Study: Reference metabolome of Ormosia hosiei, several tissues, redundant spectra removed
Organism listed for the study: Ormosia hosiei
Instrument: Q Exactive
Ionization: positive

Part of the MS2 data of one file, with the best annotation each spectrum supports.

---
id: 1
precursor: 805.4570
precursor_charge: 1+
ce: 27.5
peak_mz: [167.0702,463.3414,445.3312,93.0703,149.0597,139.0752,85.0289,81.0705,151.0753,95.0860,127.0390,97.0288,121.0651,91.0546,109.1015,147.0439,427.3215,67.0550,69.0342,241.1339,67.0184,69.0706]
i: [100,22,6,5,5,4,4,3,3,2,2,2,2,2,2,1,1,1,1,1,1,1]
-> Ion formula C40H69O16+; adduct and structure open. Estimated probability 0.91.
Peak assignments: 93.0703: C7H9+; 149.0597: C9H9O2+; 167.0702: C9H11O3+; 445.3312: C28H45O4+; 463.3414: C28H47O5+

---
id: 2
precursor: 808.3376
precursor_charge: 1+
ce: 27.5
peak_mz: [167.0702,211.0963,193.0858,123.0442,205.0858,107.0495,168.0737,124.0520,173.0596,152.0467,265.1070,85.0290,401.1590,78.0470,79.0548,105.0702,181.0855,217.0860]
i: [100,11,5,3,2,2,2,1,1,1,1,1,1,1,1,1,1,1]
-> Likely formula C39H50O17 ([M+NH4]+, ion C39H54NO17+). Estimated probability 0.97.
Peak assignments: 167.0702: C9H11O3+; 193.0858: C11H13O3+; 211.0963: C11H15O4+

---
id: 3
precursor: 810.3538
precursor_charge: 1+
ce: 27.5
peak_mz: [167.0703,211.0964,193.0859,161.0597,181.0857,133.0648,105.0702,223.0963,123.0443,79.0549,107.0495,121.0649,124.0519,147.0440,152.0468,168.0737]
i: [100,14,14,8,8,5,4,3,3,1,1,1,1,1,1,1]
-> Likely formula C39H52O17 ([M+NH4]+, ion C39H56NO17+). Likely class: Lignan glycosides. Estimated probability 0.96.
Peak assignments: 105.0702: C8H9+; 133.0648: C9H9O+; 161.0597: C10H9O2+; 167.0703: C9H11O3+; 181.0857: C10H13O3+; 193.0859: C11H13O3+; 211.0964: C11H15O4+
